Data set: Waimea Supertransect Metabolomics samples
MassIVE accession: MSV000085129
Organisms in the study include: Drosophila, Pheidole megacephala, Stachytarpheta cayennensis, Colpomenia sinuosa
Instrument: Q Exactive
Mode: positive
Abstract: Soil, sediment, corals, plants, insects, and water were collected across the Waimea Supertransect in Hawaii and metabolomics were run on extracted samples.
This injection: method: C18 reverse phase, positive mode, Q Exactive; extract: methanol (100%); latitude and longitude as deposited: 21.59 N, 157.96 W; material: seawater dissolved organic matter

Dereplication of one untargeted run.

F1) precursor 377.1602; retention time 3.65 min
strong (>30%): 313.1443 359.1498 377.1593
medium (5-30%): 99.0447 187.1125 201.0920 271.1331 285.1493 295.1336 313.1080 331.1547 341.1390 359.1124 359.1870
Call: The ion is C20H25O7+. Estimated probability 1.00.
Peak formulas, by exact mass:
  m/z 377.1593 C20H25O7+ (precursor)
  m/z 359.1498 C20H23O6+ (H2O lost)
  m/z 341.1390 C20H21O5+ (2 H2O lost)
  m/z 331.1547 C19H23O5+ (CH2O2 lost)
  m/z 313.1443 C19H21O4+ (CH2O2 + H2O lost)
  m/z 313.1080 C18H17O5+ (C2H8O2 lost)
  m/z 295.1336 C19H19O3+ (CH6O4 lost)
  m/z 285.1493 C18H21O3+ (C2H4O4 lost)
  m/z 271.1331 C17H19O3+ (C3H6O4 lost)
  m/z 201.0920 C13H13O2+ (C7H12O5 lost)
  m/z 187.1125 C13H15O+ (C7H10O6 lost)
  m/z 99.0447 C5H7O2+

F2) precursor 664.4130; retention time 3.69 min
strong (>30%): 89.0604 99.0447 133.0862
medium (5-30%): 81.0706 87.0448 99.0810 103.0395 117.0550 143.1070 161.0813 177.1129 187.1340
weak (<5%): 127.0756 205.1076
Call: Likely formula C29H58O15 ([M+NH4]+, ion C29H62NO15+). Estimated probability 0.96.
Peak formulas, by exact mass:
  m/z 205.1076 C9H17O5+
  m/z 187.1340 C10H19O3+
  m/z 177.1129 C8H17O4+
  m/z 161.0813 C7H13O4+
  m/z 143.1070 C8H15O2+
  m/z 133.0862 C6H13O3+
  m/z 127.0756 C7H11O2+
  m/z 117.0550 C5H9O3+
  m/z 103.0395 C4H7O3+
  m/z 99.0810 C6H11O+
  m/z 99.0447 C5H7O2+
  m/z 89.0604 C4H9O2+
  m/z 87.0448 C4H7O2+
  m/z 81.0706 C6H9+

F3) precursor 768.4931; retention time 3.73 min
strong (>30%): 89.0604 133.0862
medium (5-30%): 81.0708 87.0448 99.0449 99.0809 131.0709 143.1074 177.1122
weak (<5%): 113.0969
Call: Likely formula C34H70O17 ([M+NH4]+, ion C34H74NO17+). Likely class: Organooxygen compounds. Estimated probability 0.92.
Peak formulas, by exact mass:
  m/z 177.1122 C8H17O4+
  m/z 143.1074 C8H15O2+
  m/z 133.0862 C6H13O3+
  m/z 131.0709 C6H11O3+
  m/z 113.0969 C7H13O+
  m/z 99.0809 C6H11O+
  m/z 99.0449 C5H7O2+
  m/z 89.0604 C4H9O2+
  m/z 87.0448 C4H7O2+
  m/z 81.0708 C6H9+
Chance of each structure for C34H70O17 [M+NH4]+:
  CCC(CO)(COCCOCCOCCOCCOCCOCCOCCO)COCCOCCOCCOCCOCCOCCOCCO (in silico), p=0.07
  CCC(COCCOCCOCCOCCO)(COCCOCCOCCOCCOCCO)COCCOCCOCCOCCOCCO (in silico), p=0.04
  other, p=0.89

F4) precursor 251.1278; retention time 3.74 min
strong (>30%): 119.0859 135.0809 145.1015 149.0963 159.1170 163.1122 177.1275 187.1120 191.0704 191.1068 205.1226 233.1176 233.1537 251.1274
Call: The ion is C14H19O4+. Estimated probability 1.00.
Peak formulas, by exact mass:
  m/z 251.1274 C14H19O4+ (precursor)
  m/z 233.1176 C14H17O3+ (H2O lost)
  m/z 205.1226 C13H17O2+ (CH2O2 lost)
  m/z 191.1068 C12H15O2+ (C2H4O2 lost)
  m/z 191.0704 C11H11O3+ (C3H8O lost)
  m/z 187.1120 C13H15O+ (CH2O2 + H2O lost)
  m/z 177.1275 C12H17O+ (C2H2O3 lost)
  m/z 163.1122 C11H15O+ (C3H4O3 lost)
  m/z 159.1170 C12H15+ (C2H4O4 lost)
  m/z 149.0963 C10H13O+ (C4H6O3 lost)
  m/z 145.1015 C11H13+ (C3H6O4 lost)
  m/z 135.0809 C9H11O+ (C5H8O3 lost)
  m/z 119.0859 C9H11+ (C5H8O4 lost)

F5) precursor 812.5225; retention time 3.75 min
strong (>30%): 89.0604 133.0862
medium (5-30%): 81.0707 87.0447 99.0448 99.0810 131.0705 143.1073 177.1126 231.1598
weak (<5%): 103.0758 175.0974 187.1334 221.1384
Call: Likely formula C36H74O18 ([M+NH4]+, ion C36H78NO18+). Likely class: Organooxygen compounds. Estimated probability 0.91.
Peak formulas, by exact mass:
  m/z 231.1598 C12H23O4+
  m/z 177.1126 C8H17O4+
  m/z 143.1073 C8H15O2+
  m/z 133.0862 C6H13O3+
  m/z 131.0705 C6H11O3+
  m/z 99.0810 C6H11O+
  m/z 99.0448 C5H7O2+
  m/z 89.0604 C4H9O2+
  m/z 87.0447 C4H7O2+
  m/z 81.0707 C6H9+
Chance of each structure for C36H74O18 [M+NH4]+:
  CCC(COCCOCCOCCOCCOCCO)(COCCOCCOCCOCCOCCO)COCCOCCOCCOCCOCCO, p=0.30
  CCC(COCCOCCOCCOCCO)(COCCOCCOCCOCCO)COCCOCCOCCOCCOCCOCCOCCO (in silico), p=0.05
  CCC(CO)(COCCOCCOCCOCCOCCOCCOCCO)COCCOCCOCCOCCOCCOCCOCCOCCO (in silico), p=0.04
  other, p=0.61

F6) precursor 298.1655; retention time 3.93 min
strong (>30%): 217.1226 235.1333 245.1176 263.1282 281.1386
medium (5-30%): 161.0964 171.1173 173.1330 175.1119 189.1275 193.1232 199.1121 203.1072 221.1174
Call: Likely formula C15H20O5 ([M+NH4]+, ion C15H24NO5+). Likely class: Prenol lipids. Estimated probability 0.96.
Peak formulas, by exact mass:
  m/z 281.1386 C15H21O5+ (NH3 lost)
  m/z 263.1282 C15H19O4+ (H2O + NH3 lost)
  m/z 245.1176 C15H17O3+ (2 H2O + NH3 lost)
  m/z 235.1333 C14H19O3+ (CH5NO2 lost)
  m/z 221.1174 C13H17O3+ (C2H7NO2 lost)
  m/z 217.1226 C14H17O2+ (CH7NO3 lost)
  m/z 203.1072 C13H15O2+ (C2H9NO3 lost)
  m/z 199.1121 C14H15O+ (CH9NO4 lost)
  m/z 193.1232 C12H17O2+ (C3H7NO3 lost)
  m/z 189.1275 C13H17O+ (C2H7NO4 lost)
  m/z 175.1119 C12H15O+ (C3H9NO4 lost)
  m/z 173.1330 C13H17+ (C2H7NO5 lost)
  m/z 171.1173 C13H15+ (C2H9NO5 lost)
  m/z 161.0964 C11H13O+ (C4H11NO4 lost)

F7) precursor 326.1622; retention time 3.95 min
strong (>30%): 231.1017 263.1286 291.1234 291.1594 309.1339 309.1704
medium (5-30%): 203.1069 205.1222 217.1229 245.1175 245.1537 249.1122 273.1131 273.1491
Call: Likely formula C16H20O6 ([M+NH4]+, ion C16H24NO6+). Estimated probability 0.99.
Peak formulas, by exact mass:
  m/z 309.1339 C16H21O6+ (NH3 lost)
  m/z 291.1234 C16H19O5+ (H2O + NH3 lost)
  m/z 273.1131 C16H17O4+ (2 H2O + NH3 lost)
  m/z 263.1286 C15H19O4+ (CH5NO2 lost)
  m/z 249.1122 C14H17O4+ (C2H7NO2 lost)
  m/z 245.1175 C15H17O3+ (CH7NO3 lost)
  m/z 231.1017 C14H15O3+ (C2H9NO3 lost)
  m/z 217.1229 C14H17O2+ (C2H7NO4 lost)
  m/z 205.1222 C13H17O2+ (C3H7NO4 lost)
  m/z 203.1069 C13H15O2+ (C3H9NO4 lost)

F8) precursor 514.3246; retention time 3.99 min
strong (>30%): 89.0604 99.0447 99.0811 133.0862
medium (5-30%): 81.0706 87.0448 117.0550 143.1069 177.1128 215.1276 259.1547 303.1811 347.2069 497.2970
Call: Likely formula C23H44O11 ([M+NH4]+, ion C23H48NO11+). Estimated probability 0.96.
Peak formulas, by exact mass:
  m/z 497.2970 C23H45O11+ (NH3 lost)
  m/z 259.1547 C13H23O5+
  m/z 215.1276 C11H19O4+
  m/z 177.1128 C8H17O4+
  m/z 143.1069 C8H15O2+
  m/z 133.0862 C6H13O3+
  m/z 117.0550 C5H9O3+
  m/z 99.0811 C6H11O+
  m/z 99.0447 C5H7O2+
  m/z 89.0604 C4H9O2+
  m/z 87.0448 C4H7O2+
  m/z 81.0706 C6H9+

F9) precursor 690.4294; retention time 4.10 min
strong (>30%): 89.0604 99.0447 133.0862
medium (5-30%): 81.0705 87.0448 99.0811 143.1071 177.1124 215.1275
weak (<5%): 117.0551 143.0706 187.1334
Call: Likely formula C31H60O15 ([M+NH4]+, ion C31H64NO15+). Likely class: Organooxygen compounds. Estimated probability 0.99.
Peak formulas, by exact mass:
  m/z 177.1124 C8H17O4+
  m/z 143.1071 C8H15O2+
  m/z 143.0706 C7H11O3+
  m/z 133.0862 C6H13O3+
  m/z 99.0811 C6H11O+
  m/z 99.0447 C5H7O2+
  m/z 89.0604 C4H9O2+
  m/z 87.0448 C4H7O2+
  m/z 81.0705 C6H9+
Chance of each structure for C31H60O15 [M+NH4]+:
  C#CCOCCOCCOCCOCCOCCOCCOCCOCCOCCOCCOCCOCCOCCOCCO, p=0.19
  C=CC(=O)OCCOCCOCCOCCOCCOCCOCCOCCOCCOCCOCCOCCOCCOCC, p=0.06
  other, p=0.75

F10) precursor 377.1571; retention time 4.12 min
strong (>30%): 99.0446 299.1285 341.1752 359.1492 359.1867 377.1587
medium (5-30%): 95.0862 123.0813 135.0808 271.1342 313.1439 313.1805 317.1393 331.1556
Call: The ion is C20H25O7+. Estimated probability 1.00.
Peak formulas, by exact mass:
  m/z 377.1587 C20H25O7+ (precursor)
  m/z 359.1492 C20H23O6+ (H2O lost)
  m/z 331.1556 C19H23O5+ (CH2O2 lost)
  m/z 317.1393 C18H21O5+ (C2H4O2 lost)
  m/z 313.1439 C19H21O4+ (CH2O2 + H2O lost)
  m/z 299.1285 C18H19O4+ (C2H6O3 lost)
  m/z 271.1342 C17H19O3+ (C3H6O4 lost)
  m/z 135.0808 C9H11O+
  m/z 123.0813 C8H11O+
  m/z 99.0446 C5H7O2+
  m/z 95.0862 C7H11+

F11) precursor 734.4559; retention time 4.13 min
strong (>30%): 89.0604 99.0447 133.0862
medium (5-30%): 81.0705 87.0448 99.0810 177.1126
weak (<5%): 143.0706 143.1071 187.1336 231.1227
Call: Likely formula C33H64O16 ([M+NH4]+, ion C33H68NO16+). Estimated probability 0.97.
Peak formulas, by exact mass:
  m/z 177.1126 C8H17O4+
  m/z 143.1071 C8H15O2+
  m/z 143.0706 C7H11O3+
  m/z 133.0862 C6H13O3+
  m/z 99.0810 C6H11O+
  m/z 99.0447 C5H7O2+
  m/z 89.0604 C4H9O2+
  m/z 87.0448 C4H7O2+
  m/z 81.0705 C6H9+

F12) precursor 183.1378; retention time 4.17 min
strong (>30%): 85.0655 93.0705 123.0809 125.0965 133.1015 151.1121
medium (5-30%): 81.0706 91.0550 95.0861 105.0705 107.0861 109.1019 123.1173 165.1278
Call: The ion is C11H19O2+. Estimated probability 1.00.
Peak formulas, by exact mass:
  m/z 165.1278 C11H17O+ (H2O lost)
  m/z 151.1121 C10H15O+ (CH4O lost)
  m/z 133.1015 C10H13+ (CH6O2 lost)
  m/z 125.0965 C8H13O+ (C3H6O lost)
  m/z 123.1173 C9H15+ (C2H4O2 lost)
  m/z 123.0809 C8H11O+ (C3H8O lost)
  m/z 109.1019 C8H13+ (C3H6O2 lost)
  m/z 107.0861 C8H11+ (C3H8O2 lost)
  m/z 105.0705 C8H9+ (C3H10O2 lost)
  m/z 95.0861 C7H11+ (C4H8O2 lost)
  m/z 93.0705 C7H9+ (C4H10O2 lost)
  m/z 91.0550 C7H7+ (C4H12O2 lost)
  m/z 85.0655 C5H9O+ (C6H10O lost)
  m/z 81.0706 C6H9+ (C5H10O2 lost)

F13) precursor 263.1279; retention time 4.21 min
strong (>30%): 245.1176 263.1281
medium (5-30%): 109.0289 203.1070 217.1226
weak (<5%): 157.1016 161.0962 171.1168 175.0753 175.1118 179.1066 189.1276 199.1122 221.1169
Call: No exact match. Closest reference: Terrecyclic Acid, C=C1C(=O)CC2C3CCC(C(=O)O)C12CC3(C)C ([M+H]+ 249.1485), shifted by +13.9793 (+O -H2). That gives C15H18O4 ([M+H]+). Treat the relationship as a lead only.
Peak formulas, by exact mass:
  m/z 263.1281 C15H19O4+ (precursor)
  m/z 245.1176 C15H17O3+ (H2O lost)
  m/z 217.1226 C14H17O2+ (CH2O2 lost)
  m/z 203.1070 C13H15O2+ (C2H4O2 lost)
  m/z 199.1122 C14H15O+ (CH2O2 + H2O lost)
  m/z 189.1276 C13H17O+ (C2H2O3 lost)
  m/z 175.1118 C12H15O+ (C3H4O3 lost)
  m/z 175.0753 C11H11O2+ (C4H8O2 lost)
  m/z 171.1168 C13H15+ (C2H4O4 lost)
  m/z 161.0962 C11H13O+ (C4H6O3 lost)
  m/z 157.1016 C12H13+ (C3H6O4 lost)

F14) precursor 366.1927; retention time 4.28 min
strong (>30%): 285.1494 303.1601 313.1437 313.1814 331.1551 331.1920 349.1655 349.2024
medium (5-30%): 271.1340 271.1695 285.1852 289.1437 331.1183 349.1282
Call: Likely formula C19H24O6 ([M+NH4]+, ion C19H28NO6+). Estimated probability 0.94.
Peak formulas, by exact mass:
  m/z 349.1655 C19H25O6+ (NH3 lost)
  m/z 331.1551 C19H23O5+ (H2O + NH3 lost)
  m/z 313.1437 C19H21O4+ (2 H2O + NH3 lost)
  m/z 303.1601 C18H23O4+ (CH5NO2 lost)
  m/z 289.1437 C17H21O4+ (C2H7NO2 lost)
  m/z 285.1494 C18H21O3+ (CH7NO3 lost)
  m/z 271.1695 C18H23O2+ (CH5NO4 lost)
  m/z 271.1340 C17H19O3+ (C2H9NO3 lost)

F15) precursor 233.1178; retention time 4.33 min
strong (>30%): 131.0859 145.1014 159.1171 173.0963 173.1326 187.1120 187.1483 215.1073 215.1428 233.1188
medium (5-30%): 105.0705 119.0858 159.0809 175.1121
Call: The ion is C14H17O3+. Estimated probability 1.00.
Peak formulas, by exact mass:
  m/z 233.1188 C14H17O3+ (precursor)
  m/z 215.1073 C14H15O2+ (H2O lost)
  m/z 187.1120 C13H15O+ (CH2O2 lost)
  m/z 175.1121 C12H15O+ (C2H2O2 lost)
  m/z 173.0963 C12H13O+ (C2H4O2 lost)
  m/z 159.1171 C12H15+ (C2H2O3 lost)
  m/z 159.0809 C11H11O+ (C3H6O2 lost)
  m/z 145.1014 C11H13+ (C3H4O3 lost)
  m/z 131.0859 C10H11+ (C4H6O3 lost)
  m/z 119.0858 C9H11+ (C5H6O3 lost)
  m/z 105.0705 C8H9+ (C6H8O3 lost)

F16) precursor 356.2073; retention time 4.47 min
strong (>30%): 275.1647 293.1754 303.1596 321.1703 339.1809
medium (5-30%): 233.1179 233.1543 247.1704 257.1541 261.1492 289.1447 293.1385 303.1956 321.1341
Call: Likely formula C18H26O6 ([M+NH4]+, ion C18H30NO6+). Estimated probability 0.96.
Peak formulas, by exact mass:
  m/z 339.1809 C18H27O6+ (NH3 lost)
  m/z 321.1703 C18H25O5+ (H2O + NH3 lost)
  m/z 303.1596 C18H23O4+ (2 H2O + NH3 lost)
  m/z 293.1754 C17H25O4+ (CH5NO2 lost)
  m/z 293.1385 C16H21O5+ (C2H9NO lost)
  m/z 289.1447 C17H21O4+ (CH9NO2 lost)
  m/z 275.1647 C17H23O3+ (CH7NO3 lost)
  m/z 261.1492 C16H21O3+ (C2H9NO3 lost)
  m/z 257.1541 C17H21O2+ (CH9NO4 lost)
  m/z 247.1704 C16H23O2+ (C2H7NO4 lost)
  m/z 233.1543 C15H21O2+ (C3H9NO4 lost)

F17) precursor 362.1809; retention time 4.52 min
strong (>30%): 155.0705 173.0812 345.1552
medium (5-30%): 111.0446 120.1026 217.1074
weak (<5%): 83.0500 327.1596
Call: The ion is C16H28NO8+. Estimated probability 0.99.
Peak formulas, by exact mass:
  m/z 345.1552 C16H25O8+ (NH3 lost)
  m/z 217.1074 C10H17O5+ (C6H11NO3 lost)
  m/z 173.0812 C8H13O4+ (C8H15NO4 lost)
  m/z 155.0705 C8H11O3+
  m/z 111.0446 C6H7O2+
  m/z 83.0500 C5H7O+

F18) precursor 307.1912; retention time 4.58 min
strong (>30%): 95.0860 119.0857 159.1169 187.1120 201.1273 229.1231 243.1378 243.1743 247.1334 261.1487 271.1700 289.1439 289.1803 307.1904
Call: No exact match. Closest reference: Damsin, C=C1C(=O)OC2C1CCC(C)C1CCC(=O)C12C ([M+H]+ 249.1485), shifted by +58.0419 (+C3H6O). Ion C18H27O4+, neutral C18H26O4. The link is tentative.
Peak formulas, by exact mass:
  m/z 307.1904 C18H27O4+ (precursor)
  m/z 289.1803 C18H25O3+ (H2O lost)
  m/z 271.1700 C18H23O2+ (2 H2O lost)
  m/z 247.1334 C15H19O3+ (C3H8O lost)
  m/z 243.1743 C17H23O+ (CH2O2 + H2O lost)
  m/z 229.1231 C15H17O2+ (C3H10O2 lost)
  m/z 201.1273 C14H17O+ (C4H10O3 lost)
  m/z 187.1120 C13H15O+ (C5H12O3 lost)
  m/z 159.1169 C12H15+ (C6H12O4 lost)
  m/z 119.0857 C9H11+ (C9H16O4 lost)
  m/z 95.0860 C7H11+

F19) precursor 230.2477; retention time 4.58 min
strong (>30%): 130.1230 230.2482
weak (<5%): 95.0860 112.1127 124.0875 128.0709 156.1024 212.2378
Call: Likely formula C14H31NO ([M+H]+, ion C14H32NO+). Estimated probability 0.92.
Peak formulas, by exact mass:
  m/z 230.2482 C14H32NO+ (precursor)
  m/z 212.2378 C14H30N+ (H2O lost)
  m/z 130.1230 C7H16NO+ (C7H16 lost)
  m/z 112.1127 C7H14N+ (C7H18O lost)
  m/z 95.0860 C7H11+ (C7H21NO lost)

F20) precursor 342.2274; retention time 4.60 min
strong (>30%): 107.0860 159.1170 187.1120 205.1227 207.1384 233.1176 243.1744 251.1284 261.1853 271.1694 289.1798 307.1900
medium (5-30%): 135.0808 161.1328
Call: Likely formula C18H28O5 ([M+NH4]+, ion C18H32NO5+). Estimated probability 0.99.
Peak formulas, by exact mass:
  m/z 307.1900 C18H27O4+ (H2O + NH3 lost)
  m/z 289.1798 C18H25O3+ (2 H2O + NH3 lost)
  m/z 271.1694 C18H23O2+ (H9NO3 lost)
  m/z 261.1853 C17H25O2+ (CH7NO3 lost)
  m/z 243.1744 C17H23O+ (CH9NO4 lost)
  m/z 207.1384 C13H19O2+ (C5H13NO3 lost)
  m/z 187.1120 C13H15O+ (C5H17NO4 lost)
  m/z 161.1328 C12H17+ (C6H15NO5 lost)
  m/z 159.1170 C12H15+ (C6H17NO5 lost)
  m/z 135.0808 C9H11O+
  m/z 107.0860 C8H11+

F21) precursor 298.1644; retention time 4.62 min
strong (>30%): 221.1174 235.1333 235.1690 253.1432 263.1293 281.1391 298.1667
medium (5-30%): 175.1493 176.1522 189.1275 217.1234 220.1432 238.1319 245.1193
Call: Likely formula C15H20O5 ([M+NH4]+, ion C15H24NO5+). Estimated probability 0.99.
Peak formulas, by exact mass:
  m/z 298.1667 C15H24NO5+ (precursor)
  m/z 281.1391 C15H21O5+ (NH3 lost)
  m/z 263.1293 C15H19O4+ (H2O + NH3 lost)
  m/z 253.1432 C14H21O4+ (CH3NO lost)
  m/z 245.1193 C15H17O3+ (2 H2O + NH3 lost)
  m/z 235.1333 C14H19O3+ (CH5NO2 lost)
  m/z 221.1174 C13H17O3+ (C2H7NO2 lost)
  m/z 217.1234 C14H17O2+ (CH7NO3 lost)
  m/z 189.1275 C13H17O+ (C2H7NO4 lost)
  m/z 175.1493 C13H19+ (C2H5NO5 lost)

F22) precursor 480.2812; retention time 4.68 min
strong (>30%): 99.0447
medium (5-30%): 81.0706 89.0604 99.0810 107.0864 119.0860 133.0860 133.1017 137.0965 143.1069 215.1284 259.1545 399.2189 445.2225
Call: Likely formula C22H38O10 ([M+NH4]+, ion C22H42NO10+). Estimated probability 0.94.
Peak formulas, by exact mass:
  m/z 259.1545 C13H23O5+
  m/z 215.1284 C11H19O4+
  m/z 143.1069 C8H15O2+
  m/z 137.0965 C9H13O+
  m/z 133.1017 C10H13+
  m/z 133.0860 C6H13O3+
  m/z 119.0860 C9H11+
  m/z 107.0864 C8H11+
  m/z 99.0810 C6H11O+
  m/z 99.0447 C5H7O2+
  m/z 89.0604 C4H9O2+
  m/z 81.0706 C6H9+

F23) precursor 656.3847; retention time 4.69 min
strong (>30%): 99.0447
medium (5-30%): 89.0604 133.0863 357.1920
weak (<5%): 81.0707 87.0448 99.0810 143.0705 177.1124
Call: Likely formula C30H54O14 ([M+NH4]+, ion C30H58NO14+). Likely class: Carboxylic acids and derivatives. Estimated probability 0.99.
Peak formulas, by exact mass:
  m/z 357.1920 C18H29O7+
  m/z 177.1124 C8H17O4+
  m/z 133.0863 C6H13O3+
  m/z 99.0810 C6H11O+
  m/z 99.0447 C5H7O2+
  m/z 89.0604 C4H9O2+

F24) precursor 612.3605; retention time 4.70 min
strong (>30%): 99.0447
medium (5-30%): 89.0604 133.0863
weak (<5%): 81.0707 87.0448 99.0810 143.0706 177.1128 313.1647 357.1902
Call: Likely formula C28H50O13 ([M+NH4]+, ion C28H54NO13+). Estimated probability 0.99.
Peak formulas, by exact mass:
  m/z 313.1647 C16H25O6+
  m/z 143.0706 C7H11O3+
  m/z 133.0863 C6H13O3+
  m/z 99.0810 C6H11O+
  m/z 99.0447 C5H7O2+
  m/z 89.0604 C4H9O2+

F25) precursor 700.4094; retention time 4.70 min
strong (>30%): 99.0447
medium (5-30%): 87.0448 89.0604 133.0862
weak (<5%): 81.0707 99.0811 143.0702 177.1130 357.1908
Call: Likely formula C32H58O15 ([M+NH4]+, ion C32H62NO15+). Estimated probability 0.99.
Peak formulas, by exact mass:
  m/z 143.0702 C7H11O3+
  m/z 133.0862 C6H13O3+
  m/z 99.0447 C5H7O2+
  m/z 89.0604 C4H9O2+
  m/z 87.0448 C4H7O2+

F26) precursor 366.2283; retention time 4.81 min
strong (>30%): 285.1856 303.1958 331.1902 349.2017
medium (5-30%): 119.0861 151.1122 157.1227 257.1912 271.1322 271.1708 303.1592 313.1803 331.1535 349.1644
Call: Likely formula C20H28O5 ([M+NH4]+, ion C20H32NO5+). Estimated probability 0.96.
Peak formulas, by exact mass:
  m/z 349.2017 C20H29O5+ (NH3 lost)
  m/z 331.1902 C20H27O4+ (H2O + NH3 lost)
  m/z 313.1803 C20H25O3+ (2 H2O + NH3 lost)
  m/z 303.1958 C19H27O3+ (CH5NO2 lost)
  m/z 303.1592 C18H23O4+ (C2H9NO lost)
  m/z 285.1856 C19H25O2+ (CH7NO3 lost)
  m/z 271.1708 C18H23O2+ (C2H9NO3 lost)
  m/z 257.1912 C18H25O+ (C2H7NO4 lost)
  m/z 157.1227 C9H17O2+
  m/z 151.1122 C10H15O+
  m/z 119.0861 C9H11+

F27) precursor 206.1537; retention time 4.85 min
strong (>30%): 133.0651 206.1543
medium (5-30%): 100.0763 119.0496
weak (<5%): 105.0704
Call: Likely formula C13H19NO ([M+H]+, ion C13H20NO+). Likely class: Benzene and substituted derivatives. Estimated probability 0.99.
Peak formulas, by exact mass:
  m/z 206.1543 C13H20NO+ (precursor)
  m/z 133.0651 C9H9O+ (C4H11N lost)
  m/z 119.0496 C8H7O+ (C5H13N lost)
  m/z 105.0704 C8H9+ (C5H11NO lost)
  m/z 100.0763 C5H10NO+ (C8H10 lost)

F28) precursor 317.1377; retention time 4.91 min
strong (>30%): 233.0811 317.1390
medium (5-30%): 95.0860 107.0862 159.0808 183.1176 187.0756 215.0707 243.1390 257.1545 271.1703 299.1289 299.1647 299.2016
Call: The ion is C18H21O5+. Estimated probability 1.00.
Peak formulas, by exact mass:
  m/z 317.1390 C18H21O5+ (precursor)
  m/z 299.1289 C18H19O4+ (H2O lost)
  m/z 243.1390 C16H19O2+ (C2H2O3 lost)
  m/z 233.0811 C13H13O4+ (C5H8O lost)
  m/z 215.0707 C13H11O3+ (C5H10O2 lost)
  m/z 187.0756 C12H11O2+ (C6H10O3 lost)
  m/z 183.1176 C14H15+ (C4H6O5 lost)
  m/z 159.0808 C11H11O+ (C7H10O4 lost)
  m/z 107.0862 C8H11+
  m/z 95.0860 C7H11+

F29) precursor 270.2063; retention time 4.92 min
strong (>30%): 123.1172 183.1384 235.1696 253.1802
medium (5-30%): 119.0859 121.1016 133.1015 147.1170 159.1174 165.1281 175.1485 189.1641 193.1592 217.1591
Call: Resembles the [M+NH4]+ spectrum of 5-(1,2,4a,5-tetramethyl-7-oxo-3,4,8,8a-tetrahydro-2H-naphthalen-1-yl)-3-methylpentanoic acid (CC1=CC(=O)CC2C1(C)CCC(C)C2(C)CCC(C)CC(=O)O, m/z 338.2690); the precursor differs by -C5H8. So [M+NH4]+ of C15H24O3. Treat the relationship as a lead only.
Peak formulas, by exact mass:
  m/z 253.1802 C15H25O3+ (NH3 lost)
  m/z 235.1696 C15H23O2+ (H2O + NH3 lost)
  m/z 217.1591 C15H21O+ (2 H2O + NH3 lost)
  m/z 189.1641 C14H21+ (CH7NO3 lost)
  m/z 175.1485 C13H19+ (C2H9NO3 lost)
  m/z 165.1281 C11H17O+ (C4H11NO2 lost)
  m/z 159.1174 C12H15+ (C3H13NO3 lost)
  m/z 147.1170 C11H15+ (C4H13NO3 lost)
  m/z 133.1015 C10H13+ (C5H15NO3 lost)
  m/z 123.1172 C9H15+ (C6H13NO3 lost)
  m/z 121.1016 C9H13+ (C6H15NO3 lost)
  m/z 119.0859 C9H11+ (C6H17NO3 lost)

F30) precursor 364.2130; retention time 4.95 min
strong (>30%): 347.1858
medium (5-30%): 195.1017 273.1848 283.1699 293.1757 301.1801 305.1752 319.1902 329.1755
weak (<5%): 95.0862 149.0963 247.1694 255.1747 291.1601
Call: Likely formula C20H26O5 ([M+NH4]+, ion C20H30NO5+). Estimated probability 0.88.
Peak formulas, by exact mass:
  m/z 347.1858 C20H27O5+ (NH3 lost)
  m/z 329.1755 C20H25O4+ (H2O + NH3 lost)
  m/z 319.1902 C19H27O4+ (CH3NO lost)
  m/z 305.1752 C18H25O4+ (C2H5NO lost)
  m/z 301.1801 C19H25O3+ (CH5NO2 lost)
  m/z 293.1757 C17H25O4+ (C3H5NO lost)
  m/z 283.1699 C19H23O2+ (CH7NO3 lost)
  m/z 273.1848 C18H25O2+ (C2H5NO3 lost)
  m/z 255.1747 C18H23O+ (C2H7NO4 lost)
  m/z 247.1694 C16H23O2+ (C4H7NO3 lost)
  m/z 195.1017 C11H15O3+ (C9H15NO2 lost)
  m/z 149.0963 C10H13O+

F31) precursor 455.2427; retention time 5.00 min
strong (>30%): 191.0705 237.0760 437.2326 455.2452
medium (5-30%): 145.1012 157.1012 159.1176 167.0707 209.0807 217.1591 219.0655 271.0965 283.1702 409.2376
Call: The ion is best explained as C27H35O6+.
Peak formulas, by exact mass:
  m/z 455.2452 C27H35O6+ (precursor)
  m/z 437.2326 C27H33O5+ (H2O lost)
  m/z 409.2376 C26H33O4+ (CH2O2 lost)
  m/z 283.1702 C19H23O2+ (C8H12O4 lost)
  m/z 271.0965 C16H15O4+ (C11H20O2 lost)
  m/z 237.0760 C12H13O5+
  m/z 219.0655 C12H11O4+
  m/z 217.1591 C15H21O+
  m/z 209.0807 C11H13O4+
  m/z 191.0705 C11H11O3+
  m/z 167.0707 C9H11O3+
  m/z 159.1176 C12H15+
  m/z 157.1012 C12H13+
  m/z 145.1012 C11H13+

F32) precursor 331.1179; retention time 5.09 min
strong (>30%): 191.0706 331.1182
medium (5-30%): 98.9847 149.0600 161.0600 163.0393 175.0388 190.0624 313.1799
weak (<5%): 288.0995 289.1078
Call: Tentative composition C18H19O6+. Estimated probability 0.69.
Peak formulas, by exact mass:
  m/z 331.1182 C18H19O6+ (precursor)
  m/z 289.1078 C16H17O5+ (C2H2O lost)
  m/z 191.0706 C11H11O3+ (C7H8O3 lost)
  m/z 175.0388 C10H7O3+ (C8H12O3 lost)
  m/z 163.0393 C9H7O3+ (C9H12O3 lost)
  m/z 161.0600 C10H9O2+ (C8H10O4 lost)
  m/z 149.0600 C9H9O2+ (C9H10O4 lost)

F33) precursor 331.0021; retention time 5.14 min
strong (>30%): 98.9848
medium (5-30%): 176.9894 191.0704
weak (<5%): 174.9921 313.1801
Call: No annotation.
